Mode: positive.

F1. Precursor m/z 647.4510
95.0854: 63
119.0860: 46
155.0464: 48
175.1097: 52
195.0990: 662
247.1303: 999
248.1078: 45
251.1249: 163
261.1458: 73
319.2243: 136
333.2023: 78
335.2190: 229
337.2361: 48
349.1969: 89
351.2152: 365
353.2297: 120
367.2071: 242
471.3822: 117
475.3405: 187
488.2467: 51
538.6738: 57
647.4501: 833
Unknown. RT = 7.5 min

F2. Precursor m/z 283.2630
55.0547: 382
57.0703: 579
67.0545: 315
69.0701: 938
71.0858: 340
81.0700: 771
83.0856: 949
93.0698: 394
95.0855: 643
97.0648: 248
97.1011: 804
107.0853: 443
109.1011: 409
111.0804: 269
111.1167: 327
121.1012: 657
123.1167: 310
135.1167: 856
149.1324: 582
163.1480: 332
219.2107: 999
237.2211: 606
[M+H]+ of C18H34O2. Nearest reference: FA 18:1; the fit is partial. Class: fatty acid. RT = 7.6 min.
Peak formulas, by exact mass: 219.2107 C16H27+ (loss of C2H8O2); 149.1324 C11H17+; 135.1167 C10H15+; 123.1167 C9H15+; 121.1012 C9H13+; 111.1167 C8H15+; 111.0804 C7H11O+; 109.1011 C8H13+; 107.0853 C8H11+; 97.1011 C7H13+; 97.0648 C6H9O+; 95.0855 C7H11+; 93.0698 C7H9+; 83.0856 C6H11+; 81.0700 C6H9+; 71.0858 C5H11+; 69.0701 C5H9+; 67.0545 C5H7+; 57.0703 C4H9+; 55.0547 C4H7+

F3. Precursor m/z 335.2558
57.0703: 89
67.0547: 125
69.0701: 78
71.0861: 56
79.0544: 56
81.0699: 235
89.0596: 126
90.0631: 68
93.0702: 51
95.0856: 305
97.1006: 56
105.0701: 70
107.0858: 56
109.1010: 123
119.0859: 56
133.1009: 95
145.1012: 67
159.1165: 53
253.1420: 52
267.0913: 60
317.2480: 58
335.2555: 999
Composition C19H36NaO3+; not identified further. This ion alone may not settle the call. RT = 7.6 min.
Peak formulas, by exact mass: 335.2555 precursor; 159.1165 C12H15+; 145.1012 C11H13+; 133.1009 C10H13+; 119.0859 C9H11+; 109.1010 C8H13+; 107.0858 C8H11+; 105.0701 C8H9+; 97.1006 C7H13+; 95.0856 C7H11+; 93.0702 C7H9+; 81.0699 C6H9+; 79.0544 C6H7+; 71.0861 C5H11+; 69.0701 C5H9+; 67.0547 C5H7+; 57.0703 C4H9+

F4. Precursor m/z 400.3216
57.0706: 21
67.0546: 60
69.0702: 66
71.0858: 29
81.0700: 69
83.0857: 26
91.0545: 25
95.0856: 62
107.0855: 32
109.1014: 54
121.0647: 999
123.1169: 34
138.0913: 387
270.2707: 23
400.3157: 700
Lipid FA 18:2 amide of tyramine (C26H41NO2, [M+H]+), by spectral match. Alternative with the same formula: *NCc1cccc(OC)c1 with * = one 18:2 acyl chain. (N-acyl amide). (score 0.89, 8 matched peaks). RT = 7.7 min.
Peak formulas, by exact mass: 138.0913 C8H12NO+; 123.1169 C9H15+; 121.0647 C8H9O+; 109.1014 C8H13+; 107.0855 C8H11+; 95.0856 C7H11+; 91.0545 C7H7+; 83.0857 C6H11+; 81.0700 C6H9+

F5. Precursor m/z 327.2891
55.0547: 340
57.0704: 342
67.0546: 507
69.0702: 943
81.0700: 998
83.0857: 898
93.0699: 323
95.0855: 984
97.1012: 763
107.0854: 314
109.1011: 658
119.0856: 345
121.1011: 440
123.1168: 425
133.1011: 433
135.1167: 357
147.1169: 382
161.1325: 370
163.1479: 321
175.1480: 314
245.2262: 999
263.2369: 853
Composition C20H39O3+; not identified further. RT = 7.9 min.
Peak formulas, by exact mass: 263.2369 C18H31O+ (loss of C2H8O2); 245.2262 C18H29+ (loss of C2H10O3); 175.1480 C13H19+; 163.1479 C12H19+; 161.1325 C12H17+; 147.1169 C11H15+; 135.1167 C10H15+; 133.1011 C10H13+; 123.1168 C9H15+; 121.1011 C9H13+; 119.0856 C9H11+; 109.1011 C8H13+; 107.0854 C8H11+; 97.1012 C7H13+; 95.0855 C7H11+; 93.0699 C7H9+; 83.0857 C6H11+; 81.0700 C6H9+; 69.0702 C5H9+; 67.0546 C5H7+; 57.0704 C4H9+; 55.0547 C4H7+

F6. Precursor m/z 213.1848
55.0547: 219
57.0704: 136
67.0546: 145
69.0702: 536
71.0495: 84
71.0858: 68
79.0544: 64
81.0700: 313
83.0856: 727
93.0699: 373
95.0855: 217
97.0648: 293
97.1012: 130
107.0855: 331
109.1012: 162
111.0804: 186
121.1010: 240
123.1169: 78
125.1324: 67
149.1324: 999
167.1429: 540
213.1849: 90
Composition C13H25O2+; not identified further. RT = 7.9 min.
Peak formulas, by exact mass: 213.1849 precursor; 167.1429 C11H19O+ (loss of C2H6O); 149.1324 C11H17+ (loss of C2H8O2); 125.1324 C9H17+ (loss of C4H8O2); 123.1169 C9H15+ (loss of C4H10O2); 111.0804 C7H11O+; 109.1012 C8H13+; 107.0855 C8H11+; 97.1012 C7H13+; 97.0648 C6H9O+; 95.0855 C7H11+; 93.0699 C7H9+; 83.0856 C6H11+; 81.0700 C6H9+; 79.0544 C6H7+; 71.0858 C5H11+; 71.0495 C4H7O+; 69.0702 C5H9+; 67.0546 C5H7+; 57.0704 C4H9+; 55.0547 C4H7+

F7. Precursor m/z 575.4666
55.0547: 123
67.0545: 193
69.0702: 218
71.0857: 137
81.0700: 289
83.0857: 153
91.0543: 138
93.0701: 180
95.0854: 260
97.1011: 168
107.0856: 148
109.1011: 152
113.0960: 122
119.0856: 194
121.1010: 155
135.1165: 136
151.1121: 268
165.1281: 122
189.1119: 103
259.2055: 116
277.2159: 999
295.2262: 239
Ion formula probably C36H63O5+. RT = 8.0 min.
Peak formulas, by exact mass: 295.2262 C18H31O3+; 277.2159 C18H29O2+; 259.2055 C18H27O+; 189.1119 C9H17O4+; 165.1281 C11H17O+; 151.1121 C10H15O+; 135.1165 C10H15+; 121.1010 C9H13+; 119.0856 C9H11+; 113.0960 C7H13O+; 109.1011 C8H13+; 107.0856 C8H11+; 97.1011 C7H13+; 95.0854 C7H11+; 93.0701 C7H9+; 91.0543 C7H7+; 83.0857 C6H11+; 81.0700 C6H9+; 71.0857 C5H11+; 69.0702 C5H9+; 67.0545 C5H7+; 55.0547 C4H7+

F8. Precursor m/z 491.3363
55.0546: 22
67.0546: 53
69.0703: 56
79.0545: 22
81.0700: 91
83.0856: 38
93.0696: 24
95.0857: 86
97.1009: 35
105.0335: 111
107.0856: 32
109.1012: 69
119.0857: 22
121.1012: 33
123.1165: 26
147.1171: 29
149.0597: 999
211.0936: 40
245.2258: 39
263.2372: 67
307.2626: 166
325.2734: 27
Composition C29H47O6+; not identified further. RT = 8.0 min.
Peak formulas, by exact mass: 307.2626 C20H35O2+; 263.2372 C18H31O+; 149.0597 C9H9O2+; 109.1012 C8H13+; 105.0335 C7H5O+; 95.0857 C7H11+; 81.0700 C6H9+; 69.0703 C5H9+; 67.0546 C5H7+

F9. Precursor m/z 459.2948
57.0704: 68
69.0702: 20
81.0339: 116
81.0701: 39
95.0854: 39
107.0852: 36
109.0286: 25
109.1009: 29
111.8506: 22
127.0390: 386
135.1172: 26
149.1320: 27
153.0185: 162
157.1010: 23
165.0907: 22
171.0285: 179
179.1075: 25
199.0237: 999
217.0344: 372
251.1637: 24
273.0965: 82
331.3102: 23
C24H43O8+; most likely C24H42O8 as [M+H]+. No structure assigned. Likely class: Carboxylic acids and derivatives. RT = 8.0 min.
Peak formulas, by exact mass: 273.0965 C12H17O7+; 217.0344 C8H9O7+; 199.0237 C8H7O6+; 171.0285 C7H7O5+; 153.0185 C7H5O4+; 127.0390 C6H7O3+; 81.0339 C5H5O+; 57.0704 C4H9+
Ranked candidates for C24H42O8 [M+H]+: 0.37 tetrabutyl butane-1,2,3,4-tetracarboxylate, CCCCOC(=O)CC(C(=O)OCCCC)C(CC(=O)OCCCC)C(=O)OCCCC; 0.13 tetrakis(2-methylpropyl) butane-1,2,3,4-tetracarboxylate, CC(C)COC(=O)CC(C(=O)OCC(C)C)C(CC(=O)OCC(C)C)C(=O)OCC(C)C; 0.04 tetrabutan-2-yl butane-1,2,3,4-tetracarboxylate, CCC(C)OC(=O)CC(C(=O)OC(C)CC)C(CC(=O)OC(C)CC)C(=O)OC(C)CC; 0.03 tetratert-butyl butane-1,2,3,4-tetracarboxylate, CC(C)(C)OC(=O)CC(C(=O)OC(C)(C)C)C(CC(=O)OC(C)(C)C)C(=O)OC(C)(C)C; 0.43 none of these

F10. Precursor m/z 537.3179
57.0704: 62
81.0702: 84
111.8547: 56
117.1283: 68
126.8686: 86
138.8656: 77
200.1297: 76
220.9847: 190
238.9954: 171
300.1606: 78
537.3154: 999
Not annotated. RT = 8.1 min

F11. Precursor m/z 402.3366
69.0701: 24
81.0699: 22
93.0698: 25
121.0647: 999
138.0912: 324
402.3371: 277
C26H44NO2+; most likely C26H43NO2 as [M+H]+. No structure assigned. Likely class: Phenols. RT = 8.1 min.
Peak formulas, by exact mass: 402.3371 precursor; 138.0912 C8H12NO+; 121.0647 C8H9O+

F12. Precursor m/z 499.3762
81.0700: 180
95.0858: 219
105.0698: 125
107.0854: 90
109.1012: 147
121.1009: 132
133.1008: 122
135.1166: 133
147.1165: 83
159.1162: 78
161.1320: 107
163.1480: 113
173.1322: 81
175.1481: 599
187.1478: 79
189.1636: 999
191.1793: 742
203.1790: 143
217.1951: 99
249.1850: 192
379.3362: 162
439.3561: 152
Composition C32H51O4+; not identified further. Likely class: Prenol lipids. RT = 8.2 min.
Peak formulas, by exact mass: 439.3561 C30H47O2+ (loss of C2H4O2); 379.3362 C28H43+; 249.1850 C16H25O2+; 217.1951 C16H25+; 203.1790 C15H23+; 191.1793 C14H23+; 189.1636 C14H21+; 187.1478 C14H19+; 175.1481 C13H19+; 173.1322 C13H17+; 163.1480 C12H19+; 161.1320 C12H17+; 159.1162 C12H15+; 147.1165 C11H15+; 135.1166 C10H15+; 133.1008 C10H13+; 121.1009 C9H13+; 109.1012 C8H13+; 107.0854 C8H11+; 105.0698 C8H9+; 95.0858 C7H11+; 81.0700 C6H9+

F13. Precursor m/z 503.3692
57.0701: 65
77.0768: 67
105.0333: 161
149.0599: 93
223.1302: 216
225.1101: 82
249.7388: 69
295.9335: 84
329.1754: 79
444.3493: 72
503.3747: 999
Unknown. RT = 8.2 min

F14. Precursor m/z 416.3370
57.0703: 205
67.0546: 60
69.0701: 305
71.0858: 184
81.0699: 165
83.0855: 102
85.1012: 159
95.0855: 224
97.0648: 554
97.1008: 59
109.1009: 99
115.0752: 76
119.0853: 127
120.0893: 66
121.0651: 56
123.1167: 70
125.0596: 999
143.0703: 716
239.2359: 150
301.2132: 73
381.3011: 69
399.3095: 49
Composition C23H46NO5+; not identified further. Likely class: Fatty Acyls. RT = 8.4 min.
Peak formulas, by exact mass: 399.3095 C23H43O5+ (loss of NH3); 143.0703 C7H11O3+; 125.0596 C7H9O2+; 123.1167 C9H15+; 121.0651 C8H9O+; 119.0853 C9H11+; 115.0752 C6H11O2+; 109.1009 C8H13+; 97.1008 C7H13+; 97.0648 C6H9O+; 95.0855 C7H11+; 85.1012 C6H13+; 83.0855 C6H11+; 81.0699 C6H9+; 71.0858 C5H11+; 69.0701 C5H9+; 67.0546 C5H7+; 57.0703 C4H9+

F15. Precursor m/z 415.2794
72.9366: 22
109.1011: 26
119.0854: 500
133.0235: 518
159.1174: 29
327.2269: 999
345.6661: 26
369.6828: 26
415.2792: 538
No annotation. RT = 8.5 min

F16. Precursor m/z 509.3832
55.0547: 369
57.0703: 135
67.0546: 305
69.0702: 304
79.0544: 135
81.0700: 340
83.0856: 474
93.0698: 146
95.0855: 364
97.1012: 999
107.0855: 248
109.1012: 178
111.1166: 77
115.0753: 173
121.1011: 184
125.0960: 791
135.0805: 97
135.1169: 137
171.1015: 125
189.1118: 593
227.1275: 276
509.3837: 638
Ion formula probably C30H53O6+. RT = 8.6 min.
Peak formulas, by exact mass: 509.3837 precursor; 227.1275 C12H19O4+; 189.1118 C9H17O4+; 171.1015 C9H15O3+; 135.1169 C10H15+; 135.0805 C9H11O+; 125.0960 C8H13O+; 121.1011 C9H13+; 115.0753 C6H11O2+; 111.1166 C8H15+; 109.1012 C8H13+; 107.0855 C8H11+; 97.1012 C7H13+; 95.0855 C7H11+; 93.0698 C7H9+; 83.0856 C6H11+; 81.0700 C6H9+; 79.0544 C6H7+; 69.0702 C5H9+; 67.0546 C5H7+; 57.0703 C4H9+; 55.0547 C4H7+

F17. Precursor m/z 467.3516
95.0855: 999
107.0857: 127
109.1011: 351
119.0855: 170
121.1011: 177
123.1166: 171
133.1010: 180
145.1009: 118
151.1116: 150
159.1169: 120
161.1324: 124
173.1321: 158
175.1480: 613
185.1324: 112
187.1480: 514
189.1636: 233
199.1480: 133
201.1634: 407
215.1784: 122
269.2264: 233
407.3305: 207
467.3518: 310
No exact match. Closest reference: methyl betulonate, C=C(C)C1CCC2(C(=O)OC)CCC3(C)C(CCC4C5(C)CCC(=O)C(C)(C)C5CCC43C)C12 ([M+H-H2O]+ 451.3571), shifted by +15.9949 (+O). Ion formula C31H47O3+. Suggests an extra oxygen (hydroxylated or oxidized form). The link is tentative. RT = 8.6 min.
Peak formulas, by exact mass: 467.3518 precursor; 407.3305 C29H43O+ (loss of C2H4O2); 201.1634 C15H21+; 199.1480 C15H19+; 189.1636 C14H21+; 187.1480 C14H19+; 185.1324 C14H17+; 175.1480 C13H19+; 173.1321 C13H17+; 161.1324 C12H17+; 159.1169 C12H15+; 151.1116 C10H15O+; 145.1009 C11H13+; 133.1010 C10H13+; 123.1166 C9H15+; 121.1011 C9H13+; 119.0855 C9H11+; 109.1011 C8H13+; 107.0857 C8H11+; 95.0855 C7H11+

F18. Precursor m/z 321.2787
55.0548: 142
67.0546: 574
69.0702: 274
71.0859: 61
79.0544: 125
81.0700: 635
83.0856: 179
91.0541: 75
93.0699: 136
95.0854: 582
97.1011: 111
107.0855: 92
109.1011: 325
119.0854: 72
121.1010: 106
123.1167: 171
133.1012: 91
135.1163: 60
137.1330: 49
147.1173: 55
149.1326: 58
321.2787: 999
Composition C21H37O2+; not identified further. Likely class: Fatty Acyls. RT = 8.6 min.
Peak formulas, by exact mass: 321.2787 precursor; 149.1326 C11H17+; 147.1173 C11H15+; 137.1330 C10H17+; 135.1163 C10H15+; 133.1012 C10H13+; 123.1167 C9H15+; 121.1010 C9H13+; 119.0854 C9H11+; 109.1011 C8H13+; 107.0855 C8H11+; 97.1011 C7H13+; 95.0854 C7H11+; 93.0699 C7H9+; 91.0541 C7H7+; 83.0856 C6H11+; 81.0700 C6H9+; 79.0544 C6H7+; 71.0859 C5H11+; 69.0702 C5H9+; 67.0546 C5H7+; 55.0548 C4H7+

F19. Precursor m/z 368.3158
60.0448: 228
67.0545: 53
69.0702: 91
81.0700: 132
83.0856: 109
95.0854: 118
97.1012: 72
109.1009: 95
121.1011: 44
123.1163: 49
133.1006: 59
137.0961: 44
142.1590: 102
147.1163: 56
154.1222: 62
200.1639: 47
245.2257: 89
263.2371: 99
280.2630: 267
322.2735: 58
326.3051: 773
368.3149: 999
Ion formula probably C22H42NO3+. RT = 8.6 min.
Peak formulas, by exact mass: 368.3149 precursor; 326.3051 C20H40NO2+ (loss of C2H2O); 322.2735 C20H36NO2+ (loss of C2H6O); 280.2630 C18H34NO+ (loss of C4H8O2); 263.2371 C18H31O+; 200.1639 C11H22NO2+; 154.1222 C9H16NO+; 147.1163 C11H15+; 142.1590 C9H20N+; 137.0961 C9H13O+; 133.1006 C10H13+; 123.1163 C9H15+; 121.1011 C9H13+; 109.1009 C8H13+; 97.1012 C7H13+; 95.0854 C7H11+; 83.0856 C6H11+; 81.0700 C6H9+; 69.0702 C5H9+; 67.0545 C5H7+; 60.0448 C2H6NO+

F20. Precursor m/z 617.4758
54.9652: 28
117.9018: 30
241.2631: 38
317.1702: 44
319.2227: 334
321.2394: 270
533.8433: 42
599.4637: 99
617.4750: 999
Not annotated. RT = 8.6 min

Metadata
Source given for the study: environmental samples
MS platform: Q Exactive
Study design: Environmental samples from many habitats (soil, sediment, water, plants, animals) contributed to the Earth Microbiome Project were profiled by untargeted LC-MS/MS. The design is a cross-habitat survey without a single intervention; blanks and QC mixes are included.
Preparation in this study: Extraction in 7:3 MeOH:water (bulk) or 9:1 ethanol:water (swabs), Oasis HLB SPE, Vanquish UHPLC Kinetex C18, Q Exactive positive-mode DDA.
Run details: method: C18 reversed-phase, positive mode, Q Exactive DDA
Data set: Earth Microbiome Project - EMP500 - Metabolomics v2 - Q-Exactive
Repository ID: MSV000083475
